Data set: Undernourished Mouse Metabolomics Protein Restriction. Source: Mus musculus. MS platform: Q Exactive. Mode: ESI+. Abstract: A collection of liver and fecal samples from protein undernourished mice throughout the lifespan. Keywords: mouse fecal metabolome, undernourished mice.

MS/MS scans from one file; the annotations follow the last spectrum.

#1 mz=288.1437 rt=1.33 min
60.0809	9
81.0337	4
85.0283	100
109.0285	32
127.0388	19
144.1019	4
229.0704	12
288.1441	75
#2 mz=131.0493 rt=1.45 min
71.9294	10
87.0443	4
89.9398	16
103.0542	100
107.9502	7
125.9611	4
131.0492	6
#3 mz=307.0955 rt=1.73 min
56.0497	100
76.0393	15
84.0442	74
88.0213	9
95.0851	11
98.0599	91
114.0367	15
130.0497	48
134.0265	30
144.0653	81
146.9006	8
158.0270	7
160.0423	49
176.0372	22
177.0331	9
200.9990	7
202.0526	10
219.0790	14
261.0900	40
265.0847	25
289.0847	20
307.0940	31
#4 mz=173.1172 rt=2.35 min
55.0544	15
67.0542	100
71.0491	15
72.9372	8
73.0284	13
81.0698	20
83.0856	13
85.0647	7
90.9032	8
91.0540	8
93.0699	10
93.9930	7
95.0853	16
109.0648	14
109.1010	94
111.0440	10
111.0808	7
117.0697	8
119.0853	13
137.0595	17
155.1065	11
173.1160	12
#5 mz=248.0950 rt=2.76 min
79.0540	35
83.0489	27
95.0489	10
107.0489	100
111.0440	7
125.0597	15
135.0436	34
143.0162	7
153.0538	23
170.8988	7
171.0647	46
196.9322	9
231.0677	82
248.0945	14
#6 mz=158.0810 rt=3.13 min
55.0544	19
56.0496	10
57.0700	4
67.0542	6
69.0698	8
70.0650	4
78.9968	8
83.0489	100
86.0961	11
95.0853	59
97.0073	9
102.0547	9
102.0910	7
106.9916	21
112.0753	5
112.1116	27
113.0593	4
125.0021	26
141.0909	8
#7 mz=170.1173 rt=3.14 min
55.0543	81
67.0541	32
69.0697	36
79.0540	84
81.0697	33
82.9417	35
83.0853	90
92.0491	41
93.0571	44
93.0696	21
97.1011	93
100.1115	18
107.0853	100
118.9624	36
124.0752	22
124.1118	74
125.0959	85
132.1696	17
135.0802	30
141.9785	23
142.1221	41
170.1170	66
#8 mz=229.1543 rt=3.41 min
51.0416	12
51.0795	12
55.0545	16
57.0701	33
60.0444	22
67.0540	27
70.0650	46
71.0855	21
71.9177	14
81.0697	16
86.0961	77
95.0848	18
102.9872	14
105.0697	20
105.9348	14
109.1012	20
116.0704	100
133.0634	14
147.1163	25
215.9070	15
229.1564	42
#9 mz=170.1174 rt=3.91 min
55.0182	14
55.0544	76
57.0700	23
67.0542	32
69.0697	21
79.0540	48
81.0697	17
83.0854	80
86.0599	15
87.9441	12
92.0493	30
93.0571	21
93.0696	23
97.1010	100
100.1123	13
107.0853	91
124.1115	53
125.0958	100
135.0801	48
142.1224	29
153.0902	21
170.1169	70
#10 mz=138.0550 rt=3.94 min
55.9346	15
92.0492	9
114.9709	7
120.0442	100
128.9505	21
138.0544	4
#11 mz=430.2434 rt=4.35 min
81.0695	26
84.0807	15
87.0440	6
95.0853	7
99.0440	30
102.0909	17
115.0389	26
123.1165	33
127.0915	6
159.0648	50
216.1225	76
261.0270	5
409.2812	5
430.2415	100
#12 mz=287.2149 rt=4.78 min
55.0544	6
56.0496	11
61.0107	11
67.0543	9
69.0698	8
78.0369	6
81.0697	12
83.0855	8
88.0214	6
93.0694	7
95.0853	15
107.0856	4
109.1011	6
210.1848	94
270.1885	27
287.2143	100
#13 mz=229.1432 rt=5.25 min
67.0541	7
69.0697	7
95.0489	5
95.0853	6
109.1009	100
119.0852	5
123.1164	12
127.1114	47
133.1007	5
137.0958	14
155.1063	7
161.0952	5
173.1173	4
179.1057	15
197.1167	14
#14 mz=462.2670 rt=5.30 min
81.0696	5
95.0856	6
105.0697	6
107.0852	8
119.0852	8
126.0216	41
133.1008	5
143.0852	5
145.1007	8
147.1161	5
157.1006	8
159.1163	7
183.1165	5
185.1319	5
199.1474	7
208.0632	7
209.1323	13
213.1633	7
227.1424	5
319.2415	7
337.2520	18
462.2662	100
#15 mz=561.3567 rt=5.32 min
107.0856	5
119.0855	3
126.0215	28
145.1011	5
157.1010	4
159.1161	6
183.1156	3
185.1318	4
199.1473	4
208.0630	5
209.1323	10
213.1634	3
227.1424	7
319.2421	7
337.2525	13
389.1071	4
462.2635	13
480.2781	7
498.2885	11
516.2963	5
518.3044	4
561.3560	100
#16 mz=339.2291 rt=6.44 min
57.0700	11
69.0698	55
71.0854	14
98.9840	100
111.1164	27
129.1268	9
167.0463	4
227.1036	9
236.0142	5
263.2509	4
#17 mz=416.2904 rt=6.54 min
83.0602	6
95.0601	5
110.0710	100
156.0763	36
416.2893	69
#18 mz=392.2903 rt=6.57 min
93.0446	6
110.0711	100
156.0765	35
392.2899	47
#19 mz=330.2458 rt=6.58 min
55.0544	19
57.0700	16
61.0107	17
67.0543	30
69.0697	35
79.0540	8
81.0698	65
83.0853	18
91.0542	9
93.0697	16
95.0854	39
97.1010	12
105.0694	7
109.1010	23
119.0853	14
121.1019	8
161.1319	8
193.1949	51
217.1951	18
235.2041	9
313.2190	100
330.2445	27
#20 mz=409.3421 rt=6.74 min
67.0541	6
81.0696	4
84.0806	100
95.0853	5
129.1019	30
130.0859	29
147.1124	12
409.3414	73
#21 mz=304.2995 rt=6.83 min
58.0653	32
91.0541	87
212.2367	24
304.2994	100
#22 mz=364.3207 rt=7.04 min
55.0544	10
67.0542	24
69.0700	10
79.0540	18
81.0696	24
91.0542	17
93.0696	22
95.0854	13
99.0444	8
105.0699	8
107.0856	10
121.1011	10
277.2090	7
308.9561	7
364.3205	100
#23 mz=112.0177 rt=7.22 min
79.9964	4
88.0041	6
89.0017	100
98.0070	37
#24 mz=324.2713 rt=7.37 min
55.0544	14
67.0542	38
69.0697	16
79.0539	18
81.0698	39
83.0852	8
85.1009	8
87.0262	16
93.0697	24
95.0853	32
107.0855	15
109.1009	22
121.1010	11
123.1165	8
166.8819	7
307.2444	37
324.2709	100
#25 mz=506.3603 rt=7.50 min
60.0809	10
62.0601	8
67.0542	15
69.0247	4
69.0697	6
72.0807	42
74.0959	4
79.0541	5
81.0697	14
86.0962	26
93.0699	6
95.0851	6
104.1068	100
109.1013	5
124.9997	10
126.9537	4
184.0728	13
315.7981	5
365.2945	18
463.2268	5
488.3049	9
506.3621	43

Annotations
1 (288.1437): The ion is C13H22NO6+. Class: Fatty Acyls. (p = 1.00).
Peak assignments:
60.0809: C3H10N+
81.0337: C5H5O+
85.0283: C4H5O2+
109.0285: C6H5O2+
127.0388: C6H7O3+
144.1019: C7H14NO2+
229.0704: C10H13O6+
288.1441: precursor
2 (131.0493): [M+H-H2O]+, C9H8O2, O=C(O)C=Cc1ccccc1, Cinnamic acid [level 2]. Compound class: Phenylpropanoids and polyketides / Cinnamic acids and derivatives.
Peak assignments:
103.0542: C8H7+
131.0492: precursor
3 (307.0955): C11H19N2O6S+; most likely C11H18N2O6S as [M+H]+. No structure assigned. Class: Carboxylic acids and derivatives. (p = 0.98).
Ranked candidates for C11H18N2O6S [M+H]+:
CC(=O)NC(CCSCC(NC(C)=O)C(=O)O)C(=O)O (in silico) (0.22)
something else (0.78)
Peak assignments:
56.0497: C3H6N+
76.0393: C2H6NO2+
84.0442: C4H6NO+
88.0213: C3H6NS+
95.0851: C7H11+
98.0599: C5H8NO+
114.0367: C5H8NS+
130.0497: C5H8NO3+
134.0265: C4H8NO2S+
144.0653: C6H10NO3+
158.0270: C6H8NO2S+
160.0423: C6H10NO2S+
176.0372: C6H10NO3S+
177.0331: C5H9N2O3S+
202.0526: C8H12NO3S+
219.0790: C8H15N2O3S+
261.0900: C10H17N2O4S+
265.0847: C9H17N2O5S+
289.0847: C11H17N2O5S+
307.0940: precursor
4 (173.1172): The ion is C9H17O3+. (p = 1.00).
Peak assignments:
55.0544: C4H7+
67.0542: C5H7+
71.0491: C4H7O+
73.0284: C3H5O2+
81.0698: C6H9+
83.0856: C6H11+
85.0647: C5H9O+
91.0540: C7H7+
93.0699: C7H9+
95.0853: C7H11+
109.0648: C7H9O+
109.1010: C8H13+
111.0440: C6H7O2+
111.0808: C7H11O+
119.0853: C9H11+
155.1065: C9H15O2+
173.1160: precursor
5 (248.0950): The ion is C10H18NO4S+. (p = 0.99).
Peak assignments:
79.0540: C6H7+
83.0489: C5H7O+
95.0489: C6H7O+
107.0489: C7H7O+
111.0440: C6H7O2+
125.0597: C7H9O2+
135.0436: C8H7O2+
143.0162: C6H7O2S+
153.0538: C8H9O3+
171.0647: C8H11O4+
231.0677: C10H15O4S+
248.0945: precursor
6 (158.0810): The ion is C7H12NO3+. (p = 0.99).
Peak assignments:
55.0544: C4H7+
56.0496: C3H6N+
57.0700: C4H9+
67.0542: C5H7+
69.0698: C5H9+
70.0650: C4H8N+
83.0489: C5H7O+
86.0961: C5H12N+
102.0547: C4H8NO2+
102.0910: C5H12NO+
112.0753: C6H10NO+
113.0593: C6H9O2+
7 (170.1173): The ion is C9H16NO2+.
Peak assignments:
55.0543: C4H7+
67.0541: C5H7+
69.0697: C5H9+
79.0540: C6H7+
81.0697: C6H9+
83.0853: C6H11+
92.0491: C6H6N+
93.0571: C6H7N+•
93.0696: C7H9+
97.1011: C7H13+
100.1115: C6H14N+
107.0853: C8H11+
124.0752: C7H10NO+
124.1118: C8H14N+
125.0959: C8H13O+
135.0802: C9H11O+
142.1221: C8H16NO+
170.1170: precursor
8 (229.1543): C11H21N2O3+; most likely C11H20N2O3 as [M+H]+. No structure assigned. Class: Carboxylic acids and derivatives. (p = 0.94).
Ranked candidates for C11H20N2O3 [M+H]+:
Leucylproline, CC(C)CC(N)C(=O)N1CCCC1C(=O)O (0.21)
H-Ile-Pro-OH, CCC(C)C(N)C(=O)N1CCCC1C(=O)O (0.04)
something else (0.75)
Peak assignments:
55.0545: C4H7+
57.0701: C4H9+
60.0444: C2H6NO+
67.0540: C5H7+
70.0650: C4H8N+
71.0855: C5H11+
81.0697: C6H9+
86.0961: C5H12N+
95.0848: C7H11+
105.0697: C8H9+
109.1012: C8H13+
116.0704: C5H10NO2+
229.1564: precursor
9 (170.1174): The ion is C9H16NO2+. (p = 1.00).
Peak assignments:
55.0182: C3H3O+
55.0544: C4H7+
57.0700: C4H9+
67.0542: C5H7+
69.0697: C5H9+
79.0540: C6H7+
81.0697: C6H9+
83.0854: C6H11+
86.0599: C4H8NO+
92.0493: C6H6N+
93.0571: C6H7N+•
93.0696: C7H9+
97.1010: C7H13+
100.1123: C6H14N+
107.0853: C8H11+
124.1115: C8H14N+
125.0958: C8H13O+
135.0801: C9H11O+
142.1224: C8H16NO+
153.0902: C9H13O2+
170.1169: precursor
10 (138.0550): The ion is C7H8NO2+. Class: Benzene and substituted derivatives. (p = 1.00).
Peak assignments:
92.0492: C6H6N+
120.0442: C7H6NO+
138.0544: precursor
11 (430.2434): The ion is C21H36NO8+.
Peak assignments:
81.0695: C6H9+
84.0807: C5H10N+
87.0440: C4H7O2+
95.0853: C7H11+
99.0440: C5H7O2+
102.0909: C5H12NO+
115.0389: C5H7O3+
123.1165: C9H15+
159.0648: C7H11O4+
216.1225: C10H18NO4+
430.2415: precursor
12 (287.2149): The ion is C15H31N2OS+. (p = 0.97).
Peak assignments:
55.0544: C4H7+
56.0496: C3H6N+
61.0107: C2H5S+
67.0543: C5H7+
69.0698: C5H9+
78.0369: C2H8NS+
81.0697: C6H9+
83.0855: C6H11+
88.0214: C3H6NS+
93.0694: C7H9+
95.0853: C7H11+
107.0856: C8H11+
109.1011: C8H13+
210.1848: C13H24NO+
270.1885: C15H28NOS+
287.2143: precursor
13 (229.1432): C12H21O4+; most likely C12H20O4 as [M+H]+. No structure assigned. Class: Keto acids and derivatives. (p = 0.99).
Peak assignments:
67.0541: C5H7+
69.0697: C5H9+
95.0489: C6H7O+
95.0853: C7H11+
109.1009: C8H13+
119.0852: C9H11+
123.1164: C9H15+
127.1114: C8H15O+
133.1007: C10H13+
137.0958: C9H13O+
155.1063: C9H15O2+
161.0952: C11H13O+
173.1173: C9H17O3+
179.1057: C11H15O2+
197.1167: C11H17O3+
14 (462.2670): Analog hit: (((7a,12b)-7,12-dihydroxy-24-oxocholan-24-yl)amino)ethanesulfonic acid | CC(CCC(=O)NCCS(=O)(=O)O)C1CCC2C3C(O)CC4CCCCC4(C)C3CC(O)C12C | [M+H-2H2O]+ | delta -2.0157 | -H2. Ion formula C26H40NO4S+.
Peak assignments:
81.0696: C6H9+
95.0856: C7H11+
105.0697: C8H9+
107.0852: C8H11+
119.0852: C9H11+
126.0216: C2H8NO3S+
133.1008: C10H13+
143.0852: C11H11+
145.1007: C11H13+
147.1161: C11H15+
157.1006: C12H13+
159.1163: C12H15+
183.1165: C14H15+
185.1319: C14H17+
199.1474: C15H19+
208.0632: C7H14NO4S+
209.1323: C16H17+
213.1633: C16H21+
227.1424: C16H19O+
319.2415: C24H31+
337.2520: C24H33O+
462.2662: precursor
15 (561.3567): Best ion formula, uncertain: C28H53N2O7S+. Class: Steroids and steroid derivatives.
Peak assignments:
107.0856: C8H11+
119.0855: C9H11+
126.0215: C2H8NO3S+
145.1011: C11H13+
157.1010: C12H13+
159.1161: C12H15+
183.1156: C14H15+
185.1318: C14H17+
199.1473: C15H19+
208.0630: C7H14NO4S+
213.1634: C16H21+
227.1424: C16H19O+
480.2781: C26H42NO5S+
498.2885: C26H44NO6S+
516.2963: C26H46NO7S+
561.3560: precursor
16 (339.2291): C16H36O5P+; most likely C16H35O5P as [M+H]+. No structure assigned. Class: Organic phosphoric acids and derivatives.
Peak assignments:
57.0700: C4H9+
69.0698: C5H9+
71.0854: C5H11+
98.9840: H4O4P+
111.1164: C8H15+
129.1268: C8H17O+
167.0463: C5H12O4P+
227.1036: C8H20O5P+
17 (416.2904): C24H38N3O3+; most likely C24H37N3O3 as [M+H]+. No structure assigned. Class: Carboxylic acids and derivatives. (p = 0.98).
Peak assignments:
83.0602: C4H7N2+
95.0601: C5H7N2+
110.0710: C5H8N3+
156.0763: C6H10N3O2+
416.2893: precursor
18 (392.2903): C22H38N3O3+; most likely C22H37N3O3 as [M+H]+. No structure assigned. Class: Carboxylic acids and derivatives. (p = 1.00).
Peak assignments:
93.0446: C5H5N2+
110.0711: C5H8N3+
156.0765: C6H10N3O2+
392.2899: precursor
19 (330.2458): Best formula C18H35NO2S as [M+H]+; not identified further.
Peak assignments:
55.0544: C4H7+
57.0700: C4H9+
61.0107: C2H5S+
67.0543: C5H7+
69.0697: C5H9+
79.0540: C6H7+
81.0698: C6H9+
83.0853: C6H11+
91.0542: C7H7+
93.0697: C7H9+
95.0854: C7H11+
97.1010: C7H13+
105.0694: C8H9+
109.1010: C8H13+
119.0853: C9H11+
121.1019: C9H13+
161.1319: C12H17+
193.1949: C14H25+
217.1951: C16H25+
235.2041: C16H27O+
313.2190: C18H33O2S+
330.2445: precursor
20 (409.3421): Lipid FA 18:2 amide of lysine (C24H44N2O3, [M+H]+), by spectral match. The chain is known only by its carbons and double bonds. Belongs to N-acyl amide.
Peak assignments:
67.0541: C5H7+
81.0696: C6H9+
84.0806: C5H10N+
95.0853: C7H11+
129.1019: C6H13N2O+
130.0859: C6H12NO2+
147.1124: C6H15N2O2+
409.3414: precursor
21 (304.2995): The ion is C21H38N+. Class: Benzene and substituted derivatives.
Peak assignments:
58.0653: C3H8N+
91.0541: C7H7+
212.2367: C14H30N+
304.2994: precursor
22 (364.3207): C23H42NO2+; most likely C23H42NO2 as [M]+. No structure assigned. Class: Organonitrogen compounds. (p = 0.91).
Peak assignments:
55.0544: C4H7+
67.0542: C5H7+
69.0700: C5H9+
79.0540: C6H7+
81.0696: C6H9+
91.0542: C7H7+
93.0696: C7H9+
95.0854: C7H11+
99.0444: C5H7O2+
105.0699: C8H9+
107.0856: C8H11+
121.1011: C9H13+
364.3205: precursor
23 (112.0177): No confident match or formula.
24 (324.2713): Formula only (level 4): C20H37NS, [M+H]+.
Peak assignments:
55.0544: C4H7+
67.0542: C5H7+
69.0697: C5H9+
79.0539: C6H7+
81.0698: C6H9+
83.0852: C6H11+
85.1009: C6H13+
87.0262: C4H7S+
93.0697: C7H9+
95.0853: C7H11+
107.0855: C8H11+
109.1009: C8H13+
121.1010: C9H13+
123.1165: C9H15+
307.2444: C20H35S+
324.2709: precursor
25 (506.3603): C26H53NO6P+; most likely C26H52NO6P as [M+H]+. No structure assigned. Class: Glycerophospholipids.
Peak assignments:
60.0809: C3H10N+
62.0601: C2H8NO+
67.0542: C5H7+
69.0697: C5H9+
72.0807: C4H10N+
74.0959: C4H12N+
79.0541: C6H7+
81.0697: C6H9+
86.0962: C5H12N+
93.0699: C7H9+
95.0851: C7H11+
104.1068: C5H14NO+
109.1013: C8H13+
124.9997: C2H6O4P+
184.0728: C5H15NO4P+
506.3621: precursor
